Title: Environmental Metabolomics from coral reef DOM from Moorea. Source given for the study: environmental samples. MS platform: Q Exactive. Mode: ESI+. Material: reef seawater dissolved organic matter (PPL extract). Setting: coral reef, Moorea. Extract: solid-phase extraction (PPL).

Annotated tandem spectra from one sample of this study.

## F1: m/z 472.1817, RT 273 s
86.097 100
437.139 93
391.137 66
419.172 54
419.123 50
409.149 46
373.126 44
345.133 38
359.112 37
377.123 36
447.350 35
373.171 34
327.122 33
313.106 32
Ion formula C21H30NO11+; adduct and structure open.
Fragment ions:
- 313.106 C18H17O5+ (loss of C3H13NO6)
- 327.122 C19H19O5+ (loss of C2H11NO6)
- 345.133 C19H21O6+ (loss of C2H9NO5)
- 359.112 C19H19O7+ (loss of C2H11NO4)
- 377.123 C19H21O8+ (loss of C2H9NO3)
- 409.149 C20H25O9+ (loss of CH5NO2)

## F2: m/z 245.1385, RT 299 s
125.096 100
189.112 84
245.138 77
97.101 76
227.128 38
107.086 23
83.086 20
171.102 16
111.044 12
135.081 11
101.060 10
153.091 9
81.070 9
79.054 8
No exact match. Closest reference: Diethyl 2-methyl-3-oxosuccinate, CCOC(=O)C(=O)C(C)C(=O)OCC ([M+H]+ 203.0914), shifted by +42.0470 (+C3H6). That gives C12H20O5 ([M+H]+). The link is tentative.
Fragment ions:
- 79.054 C6H7+ (loss of C6H14O5)
- 81.070 C6H9+ (loss of C6H12O5)
- 83.086 C6H11+ (loss of C6H10O5)
- 97.101 C7H13+ (loss of C5H8O5)
- 107.086 C8H11+ (loss of C4H10O5)
- 125.096 C8H13O+ (loss of C4H8O4)
- 135.081 C9H11O+ (loss of C3H10O4)
- 153.091 C9H13O2+ (loss of C3H8O3)
- 171.102 C9H15O3+ (loss of C3H6O2)
- 189.112 C9H17O4+ (loss of C3H4O)
- 245.138 C12H21O5+ (precursor)

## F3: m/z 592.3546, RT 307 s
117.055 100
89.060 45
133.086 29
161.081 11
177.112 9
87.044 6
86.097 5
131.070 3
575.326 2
Ion formula C25H54NO14+; adduct and structure open. Likely class: Carboxylic acids and derivatives.
Fragment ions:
- 87.044 C4H7O2+
- 89.060 C4H9O2+
- 117.055 C5H9O3+
- 133.086 C6H13O3+
- 161.081 C7H13O4+
- 177.112 C8H17O4+

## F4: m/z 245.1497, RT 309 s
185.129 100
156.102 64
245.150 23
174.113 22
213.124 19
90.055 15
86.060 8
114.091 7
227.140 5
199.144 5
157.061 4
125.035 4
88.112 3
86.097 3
C11H21N2O4+; most likely C11H20N2O4 as [M+H]+. No structure assigned. Likely class: Carboxylic acids and derivatives.
Fragment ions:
- 86.060 C4H8NO+ (loss of C7H13NO3)
- 90.055 C3H8NO2+ (loss of C8H13NO2)
- 114.091 C6H12NO+ (loss of C5H9NO3)
- 125.035 C5H5N2O2+ (loss of C6H16O2)
- 156.102 C8H14NO2+ (loss of C3H7NO2)
- 157.061 C6H9N2O3+ (loss of C5H12O)
- 174.113 C8H16NO3+ (loss of C3H5NO)
- 185.129 C9H17N2O2+ (loss of C2H4O2)
- 199.144 C10H19N2O2+ (loss of CH2O2)
- 213.124 C10H17N2O3+ (loss of CH4O)
- 227.140 C11H19N2O3+ (loss of H2O)
- 245.150 C11H21N2O4+ (precursor)

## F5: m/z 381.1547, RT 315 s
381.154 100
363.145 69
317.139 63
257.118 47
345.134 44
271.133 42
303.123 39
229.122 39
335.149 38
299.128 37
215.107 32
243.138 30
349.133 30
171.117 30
C19H25O8+; most likely C19H24O8 as [M+H]+. No structure assigned.
Fragment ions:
- 171.117 C13H15+
- 215.107 C14H15O2+ (loss of C5H10O6)
- 229.122 C15H17O2+ (loss of C4H8O6)
- 243.138 C16H19O2+ (loss of C3H6O6)
- 257.118 C16H17O3+ (loss of C3H8O5)
- 271.133 C17H19O3+ (loss of C2H6O5)
- 299.128 C18H19O4+ (loss of CH6O4)
- 303.123 C17H19O5+ (loss of C2H6O3)
- 317.139 C18H21O5+ (loss of CH2O2 + H2O)
- 335.149 C18H23O6+ (loss of CH2O2)
- 345.134 C19H21O6+ (loss of 2 H2O)
- 363.145 C19H23O7+ (loss of H2O)
- 381.154 C19H25O8+ (precursor)

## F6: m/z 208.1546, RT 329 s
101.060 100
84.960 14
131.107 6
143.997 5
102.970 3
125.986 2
C9H22NO4+; most likely C9H18O4 as [M+NH4]+. No structure assigned.
Fragment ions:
- 101.060 C5H9O2+ (loss of C4H13NO2)
- 131.107 C7H15O2+ (loss of C2H7NO2)
Ranked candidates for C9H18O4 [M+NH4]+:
- 1-(1-methoxypropan-2-yloxy)propan-2-yl acetate, COCC(C)OCC(C)OC(C)=O: 0.12
- CCOCCOCC(C)OC(C)=O (in silico): 0.05
- 2-(1-methoxypropan-2-yloxy)propyl acetate, COCC(C)OC(C)COC(C)=O: 0.03
- something else: 0.80

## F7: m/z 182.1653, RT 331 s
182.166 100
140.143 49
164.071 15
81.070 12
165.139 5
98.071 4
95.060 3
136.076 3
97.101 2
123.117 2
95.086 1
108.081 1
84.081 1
Ion formula C10H20N3+; adduct and structure open.
Fragment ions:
- 81.070 C6H9+ (loss of C4H11N3)
- 95.060 C5H7N2+ (loss of C5H13N)
- 97.101 C7H13+ (loss of C3H7N3)
- 98.071 C4H8N3+ (loss of C6H12)
- 123.117 C9H15+ (loss of CH5N3)
- 140.143 C9H18N+ (loss of CH2N2)
- 165.139 C10H17N2+ (loss of NH3)
- 182.166 C10H20N3+ (precursor)

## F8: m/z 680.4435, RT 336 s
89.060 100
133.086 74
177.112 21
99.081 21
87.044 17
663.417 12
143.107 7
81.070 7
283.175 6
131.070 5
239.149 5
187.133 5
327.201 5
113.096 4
C30H66NO15+; most likely C30H62O15 as [M+NH4]+. No structure assigned. Likely class: Organooxygen compounds.
Fragment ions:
- 81.070 C6H9+
- 87.044 C4H7O2+
- 89.060 C4H9O2+
- 99.081 C6H11O+
- 113.096 C7H13O+
- 131.070 C6H11O3+
- 133.086 C6H13O3+
- 143.107 C8H15O2+
- 177.112 C8H17O4+
- 187.133 C10H19O3+
- 239.149 C10H23O6+
- 283.175 C12H27O7+
- 327.201 C14H31O8+
- 663.417 C30H63O15+ (loss of NH3)
Ranked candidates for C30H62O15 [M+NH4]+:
- CCC(COCCOCCOCCOCCO)(COCCOCCOCCOCCO)COCCOCCOCCOCCO (in silico): 0.10
- OCCOCCOCCOCCOCCOCCOCCCCOCCOCCOCCOCCOCCOCCOCCO: 0.04
- something else: 0.86

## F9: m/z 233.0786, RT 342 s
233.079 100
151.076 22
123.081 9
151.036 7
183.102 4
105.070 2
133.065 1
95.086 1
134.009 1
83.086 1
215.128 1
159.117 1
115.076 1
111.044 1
C11H14NaO4+; most likely C11H14O4 as [M+Na]+. No structure assigned.
Fragment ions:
- 95.086 C7H11+ (loss of C4H3NaO4)
- 105.070 C8H9+ (loss of C3H5NaO4)
- 123.081 C8H11O+ (loss of C3H3NaO3)
- 133.065 C9H9O+ (loss of C2H5NaO3)
- 151.036 C6H8NaO3+ (loss of C5H6O)
- 151.076 C9H11O2+ (loss of C2H3NaO2)
- 233.079 C11H14NaO4+ (precursor)
Ranked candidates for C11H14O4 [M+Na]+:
- COc1ccc(CCC(=O)O)cc1OC: 0.15
- something else: 0.85

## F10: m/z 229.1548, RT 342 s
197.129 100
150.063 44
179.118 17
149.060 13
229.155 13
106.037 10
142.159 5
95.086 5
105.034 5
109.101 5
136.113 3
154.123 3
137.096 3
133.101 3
C11H21N2O3+; most likely C11H20N2O3 as [M+H]+. No structure assigned.
Fragment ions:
- 95.086 C7H11+ (loss of C4H10N2O3)
- 105.034 C7H5O+ (loss of C4H16N2O2)
- 109.101 C8H13+ (loss of C3H8N2O3)
- 142.159 C9H20N+ (loss of C2HNO3)
- 179.118 C10H15N2O+ (loss of CH6O2)
- 197.129 C10H17N2O2+ (loss of CH4O)
- 229.155 C11H21N2O3+ (precursor)
Ranked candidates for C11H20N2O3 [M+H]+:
- Desthiobiotin methyl ester, COC(=O)CCCCCC1NC(=O)NC1C: 0.27
- something else: 0.73

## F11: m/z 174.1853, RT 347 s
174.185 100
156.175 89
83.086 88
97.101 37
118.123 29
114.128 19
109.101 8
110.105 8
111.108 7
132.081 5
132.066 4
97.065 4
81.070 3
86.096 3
C10H24NO+; most likely C10H23NO as [M+H]+. No structure assigned.
Fragment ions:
- 83.086 C6H11+ (loss of C4H13NO)
- 97.101 C7H13+ (loss of C3H11NO)
- 114.128 C7H16N+ (loss of C3H8O)
- 118.123 C6H16NO+ (loss of C4H8)
- 156.175 C10H22N+ (loss of H2O)
- 174.185 C10H24NO+ (precursor)

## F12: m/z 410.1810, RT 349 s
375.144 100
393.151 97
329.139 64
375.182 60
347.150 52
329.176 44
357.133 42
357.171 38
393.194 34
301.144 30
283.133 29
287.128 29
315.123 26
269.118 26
C20H28NO8+; most likely C20H24O8 as [M+NH4]+. No structure assigned.
Fragment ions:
- 269.118 C17H17O3+ (loss of C3H11NO5)
- 283.133 C18H19O3+ (loss of C2H9NO5)
- 287.128 C17H19O4+ (loss of C3H9NO4)
- 301.144 C18H21O4+ (loss of C2H7NO4)
- 315.123 C18H19O5+ (loss of C2H9NO3)
- 329.139 C19H21O5+ (loss of CH7NO3)
- 347.150 C19H23O6+ (loss of CH5NO2)
- 357.133 C20H21O6+ (loss of 2 H2O + NH3)
- 375.144 C20H23O7+ (loss of H2O + NH3)

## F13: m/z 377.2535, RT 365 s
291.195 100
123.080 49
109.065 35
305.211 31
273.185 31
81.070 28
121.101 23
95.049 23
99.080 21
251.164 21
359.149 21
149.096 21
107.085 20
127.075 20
C19H37O7+; most likely C19H36O7 as [M+H]+. No structure assigned. Likely class: Fatty Acyls.
Fragment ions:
- 81.070 C6H9+
- 95.049 C6H7O+
- 99.080 C6H11O+
- 107.085 C8H11+
- 109.065 C7H9O+
- 121.101 C9H13+
- 123.080 C8H11O+
- 127.075 C7H11O2+
- 149.096 C10H13O+
- 273.185 C18H25O2+ (loss of CH12O5)
- 291.195 C18H27O3+ (loss of CH10O4)
- 305.211 C19H29O3+ (loss of H8O4)

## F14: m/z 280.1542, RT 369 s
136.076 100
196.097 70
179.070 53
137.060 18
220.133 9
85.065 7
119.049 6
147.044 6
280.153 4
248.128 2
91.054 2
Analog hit: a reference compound | CCCCC(=O)NC(Cc1ccc(O)cc1)C(=O)O | [M+H]+ | delta +14.0157 | +CH2. Likely C15H21NO4, observed as [M+H]+. Suggests one more CH2 (methylated form or homolog).
Fragment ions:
- 85.065 C5H9O+ (loss of C10H13NO3)
- 91.054 C7H7+ (loss of C8H15NO4)
- 119.049 C8H7O+ (loss of C7H15NO3)
- 136.076 C8H10NO+ (loss of C7H12O3)
- 137.060 C8H9O2+ (loss of C7H13NO2)
- 147.044 C9H7O2+ (loss of C6H15NO2)
- 179.070 C10H11O3+ (loss of C5H11NO)
- 196.097 C10H14NO3+ (loss of C5H8O)
- 220.133 C13H18NO2+ (loss of C2H4O2)
- 280.153 C15H22NO4+ (precursor)

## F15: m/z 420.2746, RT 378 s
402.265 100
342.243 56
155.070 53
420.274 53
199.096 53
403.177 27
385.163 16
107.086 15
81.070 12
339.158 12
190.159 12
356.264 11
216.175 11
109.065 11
C24H38NO5+; most likely C24H37NO5 as [M+H]+. No structure assigned.
Fragment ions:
- 81.070 C6H9+
- 107.086 C8H11+
- 109.065 C7H9O+
- 155.070 C8H11O3+
- 190.159 C13H20N+
- 199.096 C10H15O4+
- 216.175 C15H22N+
- 342.243 C22H32NO2+ (loss of C2H6O3)
- 402.265 C24H36NO4+ (loss of H2O)
- 420.274 C24H38NO5+ (precursor)

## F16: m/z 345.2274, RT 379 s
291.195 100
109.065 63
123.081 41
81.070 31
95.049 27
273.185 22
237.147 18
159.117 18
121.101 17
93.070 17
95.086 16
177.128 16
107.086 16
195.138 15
C18H33O6+; most likely C18H32O6 as [M+H]+. No structure assigned.
Fragment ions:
- 81.070 C6H9+
- 93.070 C7H9+
- 95.049 C6H7O+
- 95.086 C7H11+
- 107.086 C8H11+
- 109.065 C7H9O+
- 121.101 C9H13+
- 123.081 C8H11O+
- 159.117 C12H15+ (loss of C6H18O6)
- 177.128 C12H17O+ (loss of C6H16O5)
- 195.138 C12H19O2+ (loss of C6H14O4)
- 273.185 C18H25O2+ (loss of H8O4)
- 291.195 C18H27O3+ (loss of 3 H2O)
Ranked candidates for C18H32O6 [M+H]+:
- delta14-9-PhytoF, CCC(O)C=CC(O)C1CC(O)C(CCCCCCCC(=O)O)O1: 0.08
- FA 18:2+4O, CCC(O)C1CC(O)C(C=CC(O)CCCCCCCC(=O)O)O1: 0.05
- delta14-10-PhytoF, CCC(O)C=CC1OC(C(O)CCCCCCCC(=O)O)CC1O: 0.04
- something else: 0.83

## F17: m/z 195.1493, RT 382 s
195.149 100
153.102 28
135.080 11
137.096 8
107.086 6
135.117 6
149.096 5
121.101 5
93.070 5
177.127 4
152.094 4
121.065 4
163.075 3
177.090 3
Ion formula C11H19N2O+; adduct and structure open.
Fragment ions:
- 93.070 C7H9+ (loss of C4H10N2O)
- 107.086 C8H11+ (loss of C3H8N2O)
- 121.065 C8H9O+ (loss of C3H10N2)
- 121.101 C9H13+ (loss of C2H6N2O)
- 135.080 C9H11O+ (loss of C2H8N2)
- 135.117 C10H15+ (loss of CH4N2O)
- 137.096 C9H13O+ (loss of C2H6N2)
- 149.096 C10H13O+ (loss of CH6N2)
- 152.094 C8H12N2O+•
- 153.102 C8H13N2O+ (loss of C3H6)
- 195.149 C11H19N2O+ (precursor)

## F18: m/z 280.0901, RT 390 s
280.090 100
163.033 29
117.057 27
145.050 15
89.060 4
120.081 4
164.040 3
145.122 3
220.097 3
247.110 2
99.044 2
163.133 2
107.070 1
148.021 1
C16H14N3S+; most likely C16H13N3S as [M+H]+. No structure assigned. Likely class: Thioethers.
Fragment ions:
- 117.057 C8H7N+•
- 120.081 C8H10N+ (loss of C8H4N2S)
- 163.033 C8H7N2S+ (loss of C8H7N)
- 164.040 C8H8N2S+•
- 280.090 C16H14N3S+ (precursor)

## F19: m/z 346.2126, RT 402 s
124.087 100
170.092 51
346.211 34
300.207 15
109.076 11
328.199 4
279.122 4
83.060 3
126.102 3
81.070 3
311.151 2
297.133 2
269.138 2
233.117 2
C19H28N3O3+; most likely C19H27N3O3 as [M+H]+. No structure assigned. Likely class: Carboxylic acids and derivatives.
Fragment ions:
- 109.076 C6H9N2+
- 124.087 C6H10N3+
- 170.092 C7H12N3O2+ (loss of C12H16O)
- 300.207 C18H26N3O+ (loss of CH2O2)
- 346.211 C19H28N3O3+ (precursor)

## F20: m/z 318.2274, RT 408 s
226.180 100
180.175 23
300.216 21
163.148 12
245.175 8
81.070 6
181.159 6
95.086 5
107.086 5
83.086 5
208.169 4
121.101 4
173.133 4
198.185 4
C16H32NO5+; most likely C16H31NO5 as [M+H]+. No structure assigned. Likely class: Fatty Acyls.
Fragment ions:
- 81.070 C6H9+
- 83.086 C6H11+
- 95.086 C7H11+
- 107.086 C8H11+
- 163.148 C12H19+ (loss of C4H13NO5)
- 180.175 C12H22N+ (loss of C4H10O5)
- 181.159 C12H21O+ (loss of C4H11NO4)
- 208.169 C13H22NO+ (loss of C3H10O4)
- 226.180 C13H24NO2+ (loss of C3H8O3)
- 245.175 C13H25O4+ (loss of C3H7NO)
- 300.216 C16H30NO4+ (loss of H2O)
